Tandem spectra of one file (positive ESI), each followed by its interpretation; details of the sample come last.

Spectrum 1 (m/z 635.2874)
403.1946 [2.2]
417.1728 [2.0]
419.2236 [2.3] C28H27N4+
431.1889 [2.7] C30H25NO2+•
432.1965 [2.1] C30H26NO2+
433.2009 [4.1]
445.2056 [3.9] C22H29N4O6+
446.2103 [5.0] C31H28NO2+
447.2192 [4.4]
448.2168 [2.8] C35H28+•
459.2177 [1.8]
460.2215 [1.8] C27H30N3O4+
473.1944 [2.0]
474.2022 [5.4] C27H28N3O5+
475.2202 [4.6] C28H31N2O5+
487.2138 [2.6]
488.2162 [2.7] C28H30N3O5+
491.2135 [1.5] C35H27N2O+
519.2390 [3.0] C32H31N4O3+
531.2309 [1.5]
547.2650 [5.4]
548.2471 [2.0]
575.2653 [23.1] C35H35N4O4+ (C2H4O2 lost)
576.2697 [11.7] C35H36N4O4+•
577.2715 [2.4]
607.2958 [7.6]
608.2855 [1.7]
635.2858 [100.0] precursor
Result: Ion C37H39N4O6+, likely [M+H]+ of C37H38N4O6; structure open. Likely class: Tetrapyrroles and derivatives. (p = 0.92). Retention 619 s.

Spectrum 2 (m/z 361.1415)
81.0731 [4.8]
104.0491 [4.5]
111.1177 [5.7]
115.9998 [4.3]
133.0638 [21.7] C9H9O+
134.0693 [9.8]
155.0859 [4.5] C12H11+
158.9634 [5.4]
159.1214 [5.8]
162.9359 [5.0]
175.1126 [4.5]
185.0905 [4.8]
189.1260 [5.2]
214.0472 [7.7]
224.0026 [12.1]
225.0180 [56.6]
242.0220 [8.4]
243.0193 [6.9]
244.0338 [4.5]
258.9901 [4.5]
259.0147 [9.5]
269.0818 [4.8] C16H13O4+ (C5H9Na lost)
283.1182 [6.8]
332.0405 [4.6]
337.0772 [4.5]
339.0302 [4.5]
359.1091 [7.3]
361.1408 [100.0] precursor
Result: Ion C21H22NaO4+, likely [M+Na]+ of C21H22O4; structure open. (p = 0.90). Retention 514 s.
Chance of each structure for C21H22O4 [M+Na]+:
  8-geranyloxypsoralen, CC(C)=CCCC(C)=CCOc1c2occc2cc2ccc(=O)oc12, p=0.26
  Bergamottin, CC(C)=CCCC(C)=CCOc1c2ccoc2cc2oc(=O)ccc12, p=0.06
  CC1=C(COc2c3occc3cc3ccc(=O)oc23)CC(C)(C)CC1, p=0.05
  C=C(C)CCCC(C)=CCOc1c2occc2cc2ccc(=O)oc12 (in silico), p=0.04
  none of these, p=0.59

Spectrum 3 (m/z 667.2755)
407.2214 [9.4]
421.2007 [8.1]
434.2141 [7.3] C21H30N4O6+•
435.2180 [13.9]
436.2224 [8.2] C25H30N3O4+
451.2095 [6.6]
465.1933 [12.3]
466.1985 [5.8]
479.2078 [18.7]
480.2130 [6.2]
501.1888 [9.8]
505.1840 [9.9] C29H29O8+
517.2223 [28.8]
518.2235 [6.5]
563.2668 [25.5] C34H35N4O4+
564.2706 [9.5]
565.2508 [6.9]
580.2675 [19.7]
581.2684 [7.2]
589.2427 [14.5] C35H33N4O5+ (C2H6O3 lost)
590.2488 [10.6] C32H36N3O8+ (C5H3N lost)
607.2561 [6.3] C35H35N4O6+ (C2H4O2 lost)
621.2678 [11.1] C36H37N4O6+ (CH2O2 lost)
622.2717 [7.3]
623.2861 [5.9] C36H39N4O6+ (CO2 lost)
649.2629 [51.8] C37H37N4O7+ (H2O lost)
650.2712 [20.6] C37H38N4O7+•
667.2769 [100.0] precursor
Result: Ion C37H39N4O8+, likely [M+H]+ of C37H38N4O8; structure open. Likely class: Tetrapyrroles and derivatives. (p = 0.92). Retention 587 s.
Chance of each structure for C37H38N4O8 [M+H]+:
  C=CC1=C(C)C2=NC1=CC1=NC(=C(CC)C1=CO)C=C1N=C3C(=C1C)C(=O)OC(O)(C(=O)OC)C3=C1NC(=C2)C(C)C1CCC(=O)OCC, p=0.13
  none of these, p=0.87

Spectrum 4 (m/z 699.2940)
224.0069 [4.8]
225.0154 [8.7] C11H6NaO4+
313.2693 [2.3]
361.1422 [100.0]
361.2360 [3.7]
362.1467 [29.3]
379.1538 [11.3] C23H23O5+
380.1584 [5.9]
517.3849 [3.6]
Result: The ion is C42H44NaO8+. Likely class: Prenol lipids. (p = 0.98). Retention 514 s.

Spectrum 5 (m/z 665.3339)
229.0861 [7.3] C14H13O3+
235.1329 [10.4] C14H19O3+
331.1888 [8.9]
375.0091 [9.5]
381.2004 [8.4] C28H26F+
421.2337 [9.6]
444.2454 [10.2]
445.2014 [8.7]
473.2338 [10.0]
485.2317 [8.0]
486.2328 [9.8] C33H29FN3+
503.2440 [8.4]
504.2378 [14.4]
505.2552 [10.0]
510.3181 [7.5]
521.2474 [7.5]
531.2387 [13.8]
549.2827 [14.2]
559.2685 [55.8] C35H35N4O3+
560.2633 [10.0] C34H34N5O3+
578.2811 [15.1]
587.2742 [14.2] C35H35N6O3+ (C2H7FN2 lost)
590.2866 [11.1] C34H36N7O3+ (C3H6FN lost)
595.1829 [8.9]
619.2964 [22.7] C35H36FN8O2+ (C2H6O lost)
620.2998 [26.4]
663.4582 [10.0]
665.3342 [100.0] precursor
Result: Formula only (level 4): C37H41FN8O3, [M+H]+. Retention 700 s.

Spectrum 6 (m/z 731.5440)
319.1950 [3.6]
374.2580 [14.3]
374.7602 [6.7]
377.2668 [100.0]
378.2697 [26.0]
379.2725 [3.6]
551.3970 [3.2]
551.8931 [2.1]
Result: [2M+Na]+ of MG 18:2, C21H38O4. Another ion of the same compound would help confirm this. (p = 0.91). Retention 526 s.

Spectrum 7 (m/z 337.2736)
81.0694 [14.1] C6H9+
82.0724 [1.1]
83.0847 [3.1] C6H11+
91.0536 [2.1] C7H7+
93.0685 [1.7]
95.0854 [8.1] C7H11+
97.0656 [2.7] C6H9O+
97.0990 [3.4]
105.0700 [3.3] C8H9+
107.0839 [1.7]
109.1011 [6.1] C8H13+
111.0832 [1.9]
119.0861 [3.3] C9H11+
121.1007 [6.4] C9H13+
131.0451 [1.2]
133.0650 [2.5] C9H9O+
133.0998 [2.6]
139.0396 [1.3] C7H7O3+
141.0868 [1.1]
147.0433 [1.3]
147.1166 [2.2] C11H15+
151.1111 [1.8] C10H15O+
161.1344 [3.5]
175.1502 [1.3]
189.1261 [1.9]
203.0350 [2.8]
263.2358 [6.2] C18H31O+ (C3H6O2 lost)
337.2748 [100.0] precursor
Result: The ion is C21H37O3+. May be an in-source fragment. (p = 1.00). Retention 517 s.

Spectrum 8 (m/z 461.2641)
81.0715 [2.3]
83.0862 [2.8] C6H11+
85.1009 [4.2] C6H13+
95.0836 [2.2]
98.9842 [1.8]
109.0984 [3.1]
123.1224 [1.2]
133.9670 [1.4]
148.9971 [42.4] C2H7NaO4P+
151.0021 [1.2]
167.0043 [3.7]
183.0376 [1.9]
201.0495 [2.2]
215.0292 [1.6]
223.0389 [2.7]
229.0857 [2.1]
230.0929 [1.9]
258.2481 [1.1]
312.2622 [1.3]
313.2746 [25.2] C19H37O3+
314.2749 [7.3]
316.2772 [1.8]
335.2601 [2.4]
337.2779 [8.4]
384.7109 [1.1]
421.2236 [1.2]
433.1652 [1.3]
461.2654 [100.0] precursor
Result: The ion is C21H43NaO7P+. (p = 0.90). Retention 509 s.
Chance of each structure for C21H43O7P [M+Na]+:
  CCCCCCCCCCCCCCCC(=O)OCC(O)COP(=O)(O)OCC, p=0.31
  CCCCCCCCCCCCCCCC(=O)OCC(O)COP(=O)(OC)OC, p=0.07
  none of these, p=0.62

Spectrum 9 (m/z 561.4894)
83.0862 [16.2] C6H11+
95.0858 [20.2] C7H11+
97.1012 [48.9] C7H13+
109.1007 [16.4] C8H13+
111.1168 [37.4] C8H15+
121.1009 [10.8] C9H13+
123.1184 [10.2]
125.1323 [17.2] C9H17+
137.1304 [8.7]
151.1512 [8.8]
161.1356 [8.0]
163.1502 [9.6]
165.1270 [10.5] C11H17O+
167.1419 [9.4]
179.1454 [15.2]
179.1818 [10.8]
193.1606 [9.2]
197.1527 [15.0] C12H21O2+
207.1711 [8.7]
245.2267 [30.8] C18H29+
246.2311 [13.6]
263.2379 [100.0] C18H31O+
264.2404 [25.0]
281.0804 [16.9]
281.2504 [10.4]
543.4807 [22.9]
544.4830 [10.8]
561.4855 [57.0] precursor
Result: The ion is C36H65O4+. Likely class: Fatty Acyls. (p = 1.00). Retention 567 s.

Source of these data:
Sample origin: Citrus sinensis
Instrument: maXis 4G
Preparation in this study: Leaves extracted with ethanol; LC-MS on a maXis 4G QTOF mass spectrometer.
Material: leaf
Method: maXis 4G LC-MS
Extract: ethanol
Project: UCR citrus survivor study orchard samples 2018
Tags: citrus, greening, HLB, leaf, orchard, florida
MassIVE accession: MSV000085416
